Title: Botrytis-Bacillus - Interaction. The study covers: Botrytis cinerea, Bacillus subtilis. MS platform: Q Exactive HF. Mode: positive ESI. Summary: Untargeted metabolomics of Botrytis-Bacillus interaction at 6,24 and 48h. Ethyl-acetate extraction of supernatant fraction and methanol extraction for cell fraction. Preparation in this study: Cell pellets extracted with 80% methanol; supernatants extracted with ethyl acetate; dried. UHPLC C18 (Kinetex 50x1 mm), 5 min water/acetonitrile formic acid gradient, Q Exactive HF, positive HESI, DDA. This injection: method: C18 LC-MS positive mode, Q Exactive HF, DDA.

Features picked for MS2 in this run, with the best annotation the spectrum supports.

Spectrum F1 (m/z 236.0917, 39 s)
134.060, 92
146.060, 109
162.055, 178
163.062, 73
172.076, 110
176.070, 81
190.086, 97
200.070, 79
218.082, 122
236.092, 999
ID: Likely formula C12H13NO4 ([M+H]+, ion C12H14NO4+).
Annotated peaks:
- 134.060 C8H8NO+
- 146.060 C9H8NO+
- 162.055 C9H8NO2+
- 163.062 C9H9NO2+•
- 172.076 C11H10NO+
- 190.086 C11H12NO2+
- 200.070 C12H10NO2+
- 218.082 C12H12NO3+
- 236.092 precursor

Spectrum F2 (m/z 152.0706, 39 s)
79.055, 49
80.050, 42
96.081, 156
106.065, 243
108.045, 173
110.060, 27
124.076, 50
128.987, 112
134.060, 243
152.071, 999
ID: Ion formula C8H10NO2+; adduct and structure open.
Annotated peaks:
- 79.055 C6H7+
- 80.050 C5H6N+
- 96.081 C6H10N+
- 106.065 C7H8N+
- 108.045 C6H6NO+
- 110.060 C6H8NO+
- 124.076 C7H10NO+
- 134.060 C8H8NO+
- 152.071 precursor

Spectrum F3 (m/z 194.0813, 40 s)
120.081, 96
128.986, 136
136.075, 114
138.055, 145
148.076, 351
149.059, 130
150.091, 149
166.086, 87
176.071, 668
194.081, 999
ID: Ion formula C10H12NO3+; adduct and structure open.
Annotated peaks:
- 120.081 C8H10N+
- 136.075 C8H10NO+
- 138.055 C7H8NO2+
- 148.076 C9H10NO+
- 149.059 C9H9O2+
- 150.091 C9H12NO+
- 166.086 C9H12NO2+
- 176.071 C10H10NO2+
- 194.081 precursor

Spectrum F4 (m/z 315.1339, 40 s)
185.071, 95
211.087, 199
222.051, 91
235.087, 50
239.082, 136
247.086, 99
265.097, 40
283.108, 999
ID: Likely formula C17H18N2O4 ([M+H]+, ion C17H19N2O4+). Class: Harmala alkaloids.
Ranked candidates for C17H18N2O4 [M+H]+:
- COC(CC(=O)c1nccc2c1[nH]c1ccccc12)C(O)CO (in silico), p=0.18
- none of these, p=0.82
Annotated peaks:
- 185.071 C11H9N2O+
- 211.087 C13H11N2O+
- 235.087 C15H11N2O+
- 239.082 C14H11N2O2+
- 265.097 C16H13N2O2+
- 283.108 C16H15N2O3+

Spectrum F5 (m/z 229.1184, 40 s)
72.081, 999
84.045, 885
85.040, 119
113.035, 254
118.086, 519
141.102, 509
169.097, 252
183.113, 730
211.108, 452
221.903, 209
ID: Ion formula C10H17N2O4+; adduct and structure open. Class: Carboxylic acids and derivatives.
Ranked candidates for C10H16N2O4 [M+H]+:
- Pyroglutamylvaline, CC(C)C(NC(=O)C1CCC(=O)N1)C(=O)O, p=0.29
- 3-(3,6-dioxo-5-propan-2-ylpiperazin-2-yl)propanoic acid, CC(C)C1NC(=O)C(CCC(=O)O)NC1=O, p=0.07
- none of these, p=0.64
Annotated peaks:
- 72.081 C4H10N+
- 84.045 C4H6NO+
- 85.040 C3H5N2O+
- 113.035 C4H5N2O2+
- 118.086 C5H12NO2+
- 141.102 C7H13N2O+
- 169.097 C8H13N2O2+
- 183.113 C9H15N2O2+
- 211.108 C10H15N2O3+
